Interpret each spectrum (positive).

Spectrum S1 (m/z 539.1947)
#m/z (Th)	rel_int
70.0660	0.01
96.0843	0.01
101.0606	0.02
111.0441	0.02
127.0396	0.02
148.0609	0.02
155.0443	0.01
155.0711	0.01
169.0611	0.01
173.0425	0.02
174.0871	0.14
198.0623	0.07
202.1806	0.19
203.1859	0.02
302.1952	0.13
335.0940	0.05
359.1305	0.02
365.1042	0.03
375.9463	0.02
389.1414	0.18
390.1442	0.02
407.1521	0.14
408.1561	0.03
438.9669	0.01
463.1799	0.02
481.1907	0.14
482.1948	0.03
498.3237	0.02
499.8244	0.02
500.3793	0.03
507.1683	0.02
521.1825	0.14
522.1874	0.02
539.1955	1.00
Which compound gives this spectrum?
Formula only (level 4): C23H23FN10O5, [M+H]+. It comes off at 3.0 min.
Assigned peaks: 539.1955 = precursor; 521.1825 = C23H22FN10O4+; 507.1683 = C22H20FN10O4+; 481.1907 = C21H22FN10O3+; 463.1799 = C21H20FN10O2+; 407.1521 = C18H16FN10O+; 198.0623 = C6H8N5O3+; 169.0611 = C7H9N2O3+; 148.0609 = C5H10NO4+; 127.0396 = C6H7O3+; 111.0441 = C6H7O2+; 101.0606 = C5H9O2+; 70.0660 = C4H8N+

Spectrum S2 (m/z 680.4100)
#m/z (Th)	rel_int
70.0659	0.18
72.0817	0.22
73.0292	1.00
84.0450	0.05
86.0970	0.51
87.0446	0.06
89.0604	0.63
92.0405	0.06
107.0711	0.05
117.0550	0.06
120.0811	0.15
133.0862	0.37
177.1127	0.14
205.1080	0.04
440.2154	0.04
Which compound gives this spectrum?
Composition C29H62NO16+; not identified further. Likely class: Carboxylic acids and derivatives. It comes off at 8.4 min.
Assigned peaks: 205.1080 = C9H17O5+; 177.1127 = C8H17O4+; 133.0862 = C6H13O3+; 117.0550 = C5H9O3+; 107.0711 = C4H11O3+; 89.0604 = C4H9O2+; 87.0446 = C4H7O2+; 73.0292 = C3H5O2+

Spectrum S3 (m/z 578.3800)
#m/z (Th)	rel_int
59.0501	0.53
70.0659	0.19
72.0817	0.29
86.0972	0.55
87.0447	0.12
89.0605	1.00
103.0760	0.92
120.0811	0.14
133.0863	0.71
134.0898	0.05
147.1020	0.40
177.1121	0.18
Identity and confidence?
Composition C25H56NO13+; not identified further. Likely class: Organooxygen compounds. It comes off at 8.1 min.
Assigned peaks: 177.1121 = C8H17O4+; 147.1020 = C7H15O3+; 133.0863 = C6H13O3+; 103.0760 = C5H11O2+; 89.0605 = C4H9O2+; 87.0447 = C4H7O2+; 59.0501 = C3H7O+

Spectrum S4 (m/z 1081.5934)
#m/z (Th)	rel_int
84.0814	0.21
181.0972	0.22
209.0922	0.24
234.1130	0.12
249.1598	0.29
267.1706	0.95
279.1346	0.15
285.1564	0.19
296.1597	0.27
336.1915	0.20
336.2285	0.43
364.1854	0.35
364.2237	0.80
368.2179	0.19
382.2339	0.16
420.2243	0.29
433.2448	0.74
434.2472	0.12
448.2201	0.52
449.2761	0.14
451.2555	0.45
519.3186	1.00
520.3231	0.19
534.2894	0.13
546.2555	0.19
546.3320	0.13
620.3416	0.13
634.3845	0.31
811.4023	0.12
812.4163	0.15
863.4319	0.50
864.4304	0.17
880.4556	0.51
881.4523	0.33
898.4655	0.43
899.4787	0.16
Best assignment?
[M+H]+, C53H80N10O14, CCCC(O)=NC(C(O)=NC1COC(=O)C2CCCN2C(=O)C(Cc2ccc(O)cc2)N=C(O)C(CC(=N)O)N=C(O)CN=C(O)C(CC(C)C)N=C(O)CC(=O)C(CC(C)C)N=C(O)C2CC(C)CN2C1=O)C(C)CC, nostopeptolide A1 [level 2] A positional isomer or stereoisomer could give the same spectrum. It comes off at 11.4 min.
Assigned peaks: 234.1130 = C13H16NO3+; 209.0922 = C10H13N2O3+; 181.0972 = C9H13N2O2+; 84.0814 = C5H10N+

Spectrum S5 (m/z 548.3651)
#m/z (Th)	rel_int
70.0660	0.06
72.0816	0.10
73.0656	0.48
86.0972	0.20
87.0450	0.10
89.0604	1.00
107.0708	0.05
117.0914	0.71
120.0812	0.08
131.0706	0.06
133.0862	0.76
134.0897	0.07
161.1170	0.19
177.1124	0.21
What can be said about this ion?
Likely formula C24H50O12 ([M+NH4]+, ion C24H54NO12+). Likely class: Organooxygen compounds. It comes off at 8.5 min.
Structure candidates for C24H50O12 [M+NH4]+, most likely first: CCOCCOCCOCCOCCOCCOCCOCCOCCOCCOCCOCCO (in silico) (20%); CCC(O)COCCOCCOCCOCCOCCOCCOCCOCCOCCOCCO (3%); none of these (77%)
Assigned peaks: 177.1124 = C8H17O4+; 161.1170 = C8H17O3+; 133.0862 = C6H13O3+; 131.0706 = C6H11O3+; 117.0914 = C6H13O2+; 107.0708 = C4H11O3+; 89.0604 = C4H9O2+; 87.0450 = C4H7O2+; 73.0656 = C4H9O+

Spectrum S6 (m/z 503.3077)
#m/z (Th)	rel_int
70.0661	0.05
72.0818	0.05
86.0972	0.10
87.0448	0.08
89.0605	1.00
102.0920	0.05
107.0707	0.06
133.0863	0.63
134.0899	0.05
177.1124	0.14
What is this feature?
[M+H]+, C22H46O12, OCCOCCOCCOCCOCCOCCOCCOCCOCCOCCOCCO, undecaethylene glycol [level 2]. Belongs to Organooxygen compounds. It comes off at 7.5 min.
Assigned peaks: 177.1124 = C8H17O4+ from *CCOCCOCCOCCO; 133.0863 = C6H13O3+ from *CCOCCOCCO; 107.0707 = C4H11O3+ from *OCCOCCO; 89.0605 = C4H9O2+ from *CCOCCO; 87.0448 = C4H7O2+

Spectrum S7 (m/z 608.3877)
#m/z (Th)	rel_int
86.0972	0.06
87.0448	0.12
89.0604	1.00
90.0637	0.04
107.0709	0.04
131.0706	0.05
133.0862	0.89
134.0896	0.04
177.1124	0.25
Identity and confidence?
Composition C26H58NO14+; not identified further. Likely class: Organooxygen compounds. It comes off at 7.7 min.
Assigned peaks: 177.1124 = C8H17O4+; 133.0862 = C6H13O3+; 131.0706 = C6H11O3+; 107.0709 = C4H11O3+; 89.0604 = C4H9O2+; 87.0448 = C4H7O2+

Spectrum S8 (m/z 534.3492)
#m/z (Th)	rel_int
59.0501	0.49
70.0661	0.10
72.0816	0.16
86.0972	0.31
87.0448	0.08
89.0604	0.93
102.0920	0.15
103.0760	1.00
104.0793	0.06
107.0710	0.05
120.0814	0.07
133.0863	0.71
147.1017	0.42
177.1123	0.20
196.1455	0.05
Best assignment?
Composition C23H52NO12+; not identified further. Likely class: Organooxygen compounds. It comes off at 8.0 min.
Assigned peaks: 177.1123 = C8H17O4+; 147.1017 = C7H15O3+; 133.0863 = C6H13O3+; 107.0710 = C4H11O3+; 103.0760 = C5H11O2+; 89.0604 = C4H9O2+; 87.0448 = C4H7O2+; 59.0501 = C3H7O+

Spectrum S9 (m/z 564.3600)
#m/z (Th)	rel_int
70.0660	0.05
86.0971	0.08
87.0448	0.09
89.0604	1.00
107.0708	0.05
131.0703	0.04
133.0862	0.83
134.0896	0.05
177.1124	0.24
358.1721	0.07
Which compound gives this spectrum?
Composition C24H54NO13+; not identified further. Likely class: Organooxygen compounds. It comes off at 7.6 min.
Assigned peaks: 177.1124 = C8H17O4+; 133.0862 = C6H13O3+; 131.0703 = C6H11O3+; 107.0708 = C4H11O3+; 89.0604 = C4H9O2+; 87.0448 = C4H7O2+

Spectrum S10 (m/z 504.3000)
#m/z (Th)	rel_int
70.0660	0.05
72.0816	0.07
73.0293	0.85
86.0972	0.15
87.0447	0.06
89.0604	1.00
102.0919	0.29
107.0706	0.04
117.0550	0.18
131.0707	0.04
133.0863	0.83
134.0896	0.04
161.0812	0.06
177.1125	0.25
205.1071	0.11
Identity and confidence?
Composition C21H46NO12+; not identified further. Likely class: Carboxylic acids and derivatives. It comes off at 8.1 min.
Assigned peaks: 205.1071 = C9H17O5+; 177.1125 = C8H17O4+; 161.0812 = C7H13O4+; 133.0863 = C6H13O3+; 131.0707 = C6H11O3+; 117.0550 = C5H9O3+; 107.0706 = C4H11O3+; 89.0604 = C4H9O2+; 87.0447 = C4H7O2+; 73.0293 = C3H5O2+

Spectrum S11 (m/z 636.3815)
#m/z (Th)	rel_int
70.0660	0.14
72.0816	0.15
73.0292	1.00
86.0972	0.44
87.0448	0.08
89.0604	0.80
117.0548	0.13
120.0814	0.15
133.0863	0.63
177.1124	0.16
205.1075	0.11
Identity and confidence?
Composition C27H58NO15+; not identified further. Likely class: Carboxylic acids and derivatives. It comes off at 8.4 min.
Assigned peaks: 205.1075 = C9H17O5+; 177.1124 = C8H17O4+; 133.0863 = C6H13O3+; 117.0548 = C5H9O3+; 89.0604 = C4H9O2+; 87.0448 = C4H7O2+; 73.0292 = C3H5O2+

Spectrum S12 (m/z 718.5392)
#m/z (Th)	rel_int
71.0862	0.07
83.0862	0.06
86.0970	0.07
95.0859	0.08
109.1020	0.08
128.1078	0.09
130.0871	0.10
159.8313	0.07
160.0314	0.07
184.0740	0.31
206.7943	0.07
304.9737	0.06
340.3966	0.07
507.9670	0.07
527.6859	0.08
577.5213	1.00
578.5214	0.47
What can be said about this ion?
Composition C39H77NO8P+; not identified further. It comes off at 11.9 min.
Assigned peaks: 577.5213 = C37H69O4+; 340.3966 = C23H50N+; 184.0740 = C5H15NO4P+; 130.0871 = C6H12NO2+; 128.1078 = C7H14NO+; 109.1020 = C8H13+; 95.0859 = C7H11+; 86.0970 = C5H12N+; 83.0862 = C6H11+; 71.0862 = C5H11+

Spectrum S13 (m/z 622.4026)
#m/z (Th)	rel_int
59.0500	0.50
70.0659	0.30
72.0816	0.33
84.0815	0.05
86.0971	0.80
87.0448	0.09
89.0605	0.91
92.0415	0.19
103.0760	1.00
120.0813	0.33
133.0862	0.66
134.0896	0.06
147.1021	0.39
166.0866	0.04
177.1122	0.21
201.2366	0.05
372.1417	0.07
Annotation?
Composition C27H60NO14+; not identified further. Likely class: Organooxygen compounds. It comes off at 8.2 min.
Assigned peaks: 177.1122 = C8H17O4+; 166.0866 = C9H12NO2+; 147.1021 = C7H15O3+; 133.0862 = C6H13O3+; 103.0760 = C5H11O2+; 89.0605 = C4H9O2+; 87.0448 = C4H7O2+; 59.0500 = C3H7O+

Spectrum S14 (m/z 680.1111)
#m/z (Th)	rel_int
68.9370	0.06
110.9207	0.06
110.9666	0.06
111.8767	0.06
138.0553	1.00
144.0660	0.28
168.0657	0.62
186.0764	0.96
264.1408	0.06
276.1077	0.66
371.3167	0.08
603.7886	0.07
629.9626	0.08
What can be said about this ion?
Likely formula C20H31N3O19P2 ([M+H]+, ion C20H32N3O19P2+). Likely class: Pyrimidine nucleotides. It comes off at 4.4 min.
Structure candidates for C20H31N3O19P2 [M+H]+, most likely first: UDP-N-acetylmuramic acid, CC(=O)NC1C(OP(=O)(O)OP(=O)(O)OCC2OC(n3ccc(=O)[nH]c3=O)C(O)C2O)OC(CO)C(O)C1OC(C)C(=O)O (46%); CC(=O)NC1C(OP(=O)(O)OP(=O)(O)OCC2OC(n3ccc(=O)[nH]c3=O)C(O)C2O)OC(CO)C(O)C1OC(=O)CCO (7%); none of these (47%)
Assigned peaks: 186.0764 = C8H12NO4+; 168.0657 = C8H10NO3+; 144.0660 = C6H10NO3+; 138.0553 = C7H8NO2+

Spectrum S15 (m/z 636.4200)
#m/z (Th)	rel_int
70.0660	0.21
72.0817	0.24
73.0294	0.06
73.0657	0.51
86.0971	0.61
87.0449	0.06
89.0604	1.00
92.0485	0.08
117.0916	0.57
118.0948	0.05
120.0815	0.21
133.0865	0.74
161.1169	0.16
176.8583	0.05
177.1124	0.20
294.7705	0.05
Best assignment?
Composition C28H62NO14+; not identified further. Likely class: Organooxygen compounds. It comes off at 8.6 min.
Assigned peaks: 177.1124 = C8H17O4+; 161.1169 = C8H17O3+; 133.0865 = C6H13O3+; 117.0916 = C6H13O2+; 89.0604 = C4H9O2+; 87.0449 = C4H7O2+; 73.0657 = C4H9O+; 73.0294 = C3H5O2+

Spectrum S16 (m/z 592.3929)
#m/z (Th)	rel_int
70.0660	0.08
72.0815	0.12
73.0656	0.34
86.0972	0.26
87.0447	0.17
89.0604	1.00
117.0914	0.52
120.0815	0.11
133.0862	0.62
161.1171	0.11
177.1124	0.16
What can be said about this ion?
Composition C26H58NO13+; not identified further. Likely class: Organooxygen compounds. It comes off at 8.6 min.
Assigned peaks: 177.1124 = C8H17O4+; 161.1171 = C8H17O3+; 133.0862 = C6H13O3+; 117.0914 = C6H13O2+; 89.0604 = C4H9O2+; 87.0447 = C4H7O2+; 73.0656 = C4H9O+

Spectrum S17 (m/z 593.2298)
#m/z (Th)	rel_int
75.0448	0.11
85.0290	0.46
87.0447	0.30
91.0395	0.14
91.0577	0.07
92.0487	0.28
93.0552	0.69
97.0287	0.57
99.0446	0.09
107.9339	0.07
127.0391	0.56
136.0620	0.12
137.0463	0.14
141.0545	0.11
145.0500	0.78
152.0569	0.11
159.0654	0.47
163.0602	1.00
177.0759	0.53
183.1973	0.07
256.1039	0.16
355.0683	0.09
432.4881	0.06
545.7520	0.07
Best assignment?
Likely formula C22H40O18 ([M+H]+, ion C22H41O18+). It comes off at 4.0 min.
Assigned peaks: 177.0759 = C7H13O5+; 163.0602 = C6H11O5+; 159.0654 = C7H11O4+; 145.0500 = C6H9O4+; 141.0545 = C7H9O3+; 137.0463 = C4H9O5+; 127.0391 = C6H7O3+; 99.0446 = C5H7O2+; 97.0287 = C5H5O2+; 93.0552 = C3H9O3+; 91.0395 = C3H7O3+; 87.0447 = C4H7O2+; 85.0290 = C4H5O2+; 75.0448 = C3H7O2+

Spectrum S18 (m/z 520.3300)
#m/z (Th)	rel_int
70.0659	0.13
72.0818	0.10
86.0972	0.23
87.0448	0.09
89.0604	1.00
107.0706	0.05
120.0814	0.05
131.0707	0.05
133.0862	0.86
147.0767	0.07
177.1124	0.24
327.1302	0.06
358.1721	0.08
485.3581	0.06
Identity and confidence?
Composition C22H50NO12+; not identified further. Likely class: Organooxygen compounds. It comes off at 7.4 min.
Assigned peaks: 177.1124 = C8H17O4+; 133.0862 = C6H13O3+; 131.0707 = C6H11O3+; 107.0706 = C4H11O3+; 89.0604 = C4H9O2+; 87.0448 = C4H7O2+

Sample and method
Sample origin: Nostoc punctiforme
Instrument: Q Exactive
Preparation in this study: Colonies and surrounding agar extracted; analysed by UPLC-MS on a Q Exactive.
This injection: strain: ATCC 29133 (PCC 73102); extract: colony and surrounding agar; genotype: pks2 knockout
Project: Nostoc punctiforme ATCC 29133
